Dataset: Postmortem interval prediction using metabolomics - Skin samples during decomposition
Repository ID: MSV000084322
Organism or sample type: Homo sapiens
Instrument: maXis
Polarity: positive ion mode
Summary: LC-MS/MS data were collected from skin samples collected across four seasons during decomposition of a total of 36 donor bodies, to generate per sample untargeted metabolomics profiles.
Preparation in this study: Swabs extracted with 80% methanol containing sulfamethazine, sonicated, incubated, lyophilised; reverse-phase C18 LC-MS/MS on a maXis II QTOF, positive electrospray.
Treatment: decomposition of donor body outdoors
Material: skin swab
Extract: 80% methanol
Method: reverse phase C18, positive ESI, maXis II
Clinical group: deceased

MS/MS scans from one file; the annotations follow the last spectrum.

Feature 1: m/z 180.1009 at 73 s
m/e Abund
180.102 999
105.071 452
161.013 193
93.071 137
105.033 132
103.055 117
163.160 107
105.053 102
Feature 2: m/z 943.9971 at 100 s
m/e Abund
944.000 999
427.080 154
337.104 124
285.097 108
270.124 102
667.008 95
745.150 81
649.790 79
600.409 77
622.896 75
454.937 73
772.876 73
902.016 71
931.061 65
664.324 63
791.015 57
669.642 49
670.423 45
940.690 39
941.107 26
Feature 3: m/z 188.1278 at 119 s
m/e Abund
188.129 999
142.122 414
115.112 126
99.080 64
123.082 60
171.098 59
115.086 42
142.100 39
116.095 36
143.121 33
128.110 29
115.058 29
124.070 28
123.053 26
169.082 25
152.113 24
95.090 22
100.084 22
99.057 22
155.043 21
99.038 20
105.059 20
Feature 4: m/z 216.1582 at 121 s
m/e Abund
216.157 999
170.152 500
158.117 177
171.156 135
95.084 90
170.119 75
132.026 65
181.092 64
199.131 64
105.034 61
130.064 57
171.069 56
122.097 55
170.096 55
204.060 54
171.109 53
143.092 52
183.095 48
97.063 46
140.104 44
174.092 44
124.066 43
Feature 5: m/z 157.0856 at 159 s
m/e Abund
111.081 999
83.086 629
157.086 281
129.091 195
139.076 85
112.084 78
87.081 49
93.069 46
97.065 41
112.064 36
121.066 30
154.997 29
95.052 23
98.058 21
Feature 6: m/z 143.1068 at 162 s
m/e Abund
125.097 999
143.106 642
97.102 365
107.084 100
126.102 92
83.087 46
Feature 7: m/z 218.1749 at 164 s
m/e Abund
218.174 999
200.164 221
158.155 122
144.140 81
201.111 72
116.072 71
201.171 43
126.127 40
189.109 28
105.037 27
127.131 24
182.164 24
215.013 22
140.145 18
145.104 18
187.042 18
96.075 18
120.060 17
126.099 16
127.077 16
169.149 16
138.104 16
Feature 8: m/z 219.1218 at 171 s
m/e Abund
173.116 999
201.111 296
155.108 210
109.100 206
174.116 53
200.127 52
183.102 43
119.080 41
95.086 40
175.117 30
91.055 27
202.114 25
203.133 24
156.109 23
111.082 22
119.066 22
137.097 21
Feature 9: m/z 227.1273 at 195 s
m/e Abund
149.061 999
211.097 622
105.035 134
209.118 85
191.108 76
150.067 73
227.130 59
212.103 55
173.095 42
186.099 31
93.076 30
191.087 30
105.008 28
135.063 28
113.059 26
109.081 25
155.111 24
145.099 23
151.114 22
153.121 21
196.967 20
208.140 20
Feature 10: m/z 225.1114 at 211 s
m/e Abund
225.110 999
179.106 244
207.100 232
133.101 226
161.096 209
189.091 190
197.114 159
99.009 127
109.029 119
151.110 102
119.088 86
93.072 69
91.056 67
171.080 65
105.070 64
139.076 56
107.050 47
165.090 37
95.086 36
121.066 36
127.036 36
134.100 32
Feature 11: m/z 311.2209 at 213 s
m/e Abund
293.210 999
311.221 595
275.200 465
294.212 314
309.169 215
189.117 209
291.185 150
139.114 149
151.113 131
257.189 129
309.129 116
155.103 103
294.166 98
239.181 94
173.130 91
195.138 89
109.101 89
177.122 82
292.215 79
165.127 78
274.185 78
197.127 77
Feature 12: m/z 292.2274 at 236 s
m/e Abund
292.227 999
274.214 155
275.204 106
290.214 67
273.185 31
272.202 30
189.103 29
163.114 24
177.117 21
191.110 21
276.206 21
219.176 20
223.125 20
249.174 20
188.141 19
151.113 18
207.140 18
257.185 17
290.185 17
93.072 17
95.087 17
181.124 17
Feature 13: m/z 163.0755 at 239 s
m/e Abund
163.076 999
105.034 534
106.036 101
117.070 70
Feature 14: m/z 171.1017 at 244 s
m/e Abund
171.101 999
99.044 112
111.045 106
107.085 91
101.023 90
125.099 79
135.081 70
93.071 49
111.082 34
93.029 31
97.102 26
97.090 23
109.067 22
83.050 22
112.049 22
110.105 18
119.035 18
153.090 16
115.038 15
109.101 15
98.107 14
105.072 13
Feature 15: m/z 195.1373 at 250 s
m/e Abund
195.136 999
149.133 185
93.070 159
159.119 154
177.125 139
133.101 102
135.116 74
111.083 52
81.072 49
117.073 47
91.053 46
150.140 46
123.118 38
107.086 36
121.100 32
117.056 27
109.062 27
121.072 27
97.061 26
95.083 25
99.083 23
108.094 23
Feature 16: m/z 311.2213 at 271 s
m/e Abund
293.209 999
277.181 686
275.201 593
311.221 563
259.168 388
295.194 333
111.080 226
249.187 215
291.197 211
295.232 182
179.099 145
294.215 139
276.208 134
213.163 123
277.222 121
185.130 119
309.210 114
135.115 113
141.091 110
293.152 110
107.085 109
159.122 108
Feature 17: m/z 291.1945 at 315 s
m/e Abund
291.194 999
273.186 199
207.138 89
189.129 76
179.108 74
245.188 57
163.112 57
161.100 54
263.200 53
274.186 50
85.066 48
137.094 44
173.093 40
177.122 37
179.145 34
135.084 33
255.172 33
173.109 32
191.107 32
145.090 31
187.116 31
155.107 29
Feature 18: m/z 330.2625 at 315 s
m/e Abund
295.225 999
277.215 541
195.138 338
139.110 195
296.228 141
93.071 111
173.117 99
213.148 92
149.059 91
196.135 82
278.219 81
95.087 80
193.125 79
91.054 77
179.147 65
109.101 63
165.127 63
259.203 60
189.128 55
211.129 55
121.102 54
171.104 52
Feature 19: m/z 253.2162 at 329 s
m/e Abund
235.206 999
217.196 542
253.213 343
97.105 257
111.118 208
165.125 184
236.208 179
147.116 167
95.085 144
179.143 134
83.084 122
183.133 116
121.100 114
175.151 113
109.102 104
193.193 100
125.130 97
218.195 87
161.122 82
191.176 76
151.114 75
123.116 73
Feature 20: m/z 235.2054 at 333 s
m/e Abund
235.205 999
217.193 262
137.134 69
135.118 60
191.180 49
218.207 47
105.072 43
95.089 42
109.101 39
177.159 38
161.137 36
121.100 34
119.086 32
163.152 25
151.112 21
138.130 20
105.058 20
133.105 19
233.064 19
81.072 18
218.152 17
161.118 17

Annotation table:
1 (180.1009): Composition C10H14NO2+; not identified further.
2 (943.9971): Unknown.
3 (188.1278): Likely formula C9H17NO3 ([M+H]+, ion C9H18NO3+).
4 (216.1582): Composition C11H22NO3+; not identified further. Likely class: Carboxylic acids and derivatives.
5 (157.0856): Composition C8H13O3+; not identified further.
6 (143.1068): Assigned ions: 125.097 C8H13O+, 97.102 C7H13+. Composition C8H15O2+; not identified further. Likely class: Lactones. (p = 1.00)
7 (218.1749): Composition C11H24NO3+; not identified further.
8 (219.1218): Peaks explained: 201.111 C10H17O4+, 183.102 C10H15O3+, 173.116 C9H17O3+, 155.108 C9H15O2+, 109.100 C8H13+. Likely formula C10H18O5 ([M+H]+, ion C10H19O5+). (p = 0.97).
Possible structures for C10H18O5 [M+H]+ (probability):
  2-Hydroxydecanedioic acid, O=C(O)CCCCCCCC(O)C(=O)O, p=0.29
  something else, p=0.71
9 (227.1273): Likely formula C12H18O4 ([M+H]+, ion C12H19O4+).
10 (225.1114): Main product ions: 207.100 C12H15O3+, 179.106 C11H15O2+. Composition C12H17O4+; not identified further. (p = 0.99)
11 (311.2209): Main product ions: 293.210 C18H29O3+, 275.200 C18H27O2+, 257.189 C18H25O+, 239.181 C18H23+, 151.113 C10H15O+, 139.114 C9H15O+. Composition C18H31O4+; not identified further. (p = 0.96)
12 (292.2274): Fragments: 275.204 C18H27O2+, 274.214 C18H28NO+. Composition C18H30NO2+; not identified further. (p = 0.97).
Possible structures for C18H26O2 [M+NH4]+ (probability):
  Nandrolone, CC12CCC3C4CCC(=O)C=C4CCC3C1CCC2O, p=0.30
  CC12CCC3C4CCC(=O)C=C4CCC3C1CCCO2, p=0.05
  something else, p=0.65
13 (163.0755): Likely formula C10H10O2 ([M+H]+, ion C10H11O2+).
Possible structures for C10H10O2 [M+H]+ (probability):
  Benzoylacetone, CC(=O)CC(=O)c1ccccc1, p=0.30
  1-(7-methoxycyclohepta-1,3,4,6-tetraen-1-yl)ethanone, COC1=CC=C=CC=C1C(C)=O, p=0.22
  Allyl benzoate, C=CCOC(=O)c1ccccc1, p=0.10
  something else, p=0.38
14 (171.1017): Composition C9H15O3+; not identified further. (p = 1.00)
15 (195.1373): Composition C12H19O2+; not identified further.
16 (311.2213): Ion formula probably C18H31O4+. (p = 0.87)
17 (291.1945): Fragment formulas: 273.186 C18H25O2+, 207.138 C13H19O2+, 189.129 C13H17O+, 179.108 C11H15O2+. Composition C18H27O3+; not identified further. (p = 0.99)
18 (330.2625): Composition C18H36NO4+; not identified further.
19 (253.2162): Main product ions: 235.206 C16H27O+, 217.196 C16H25+, 179.143 C12H19O+, 111.118 C8H15+, 95.085 C7H11+, 83.084 C6H11+. Composition C16H29O2+; not identified further. (p = 0.99)
20 (235.2054): Fragments: 217.193 C16H25+, 137.134 C10H17+, 135.118 C10H15+. Composition C16H27O+; not identified further. (p = 0.98)
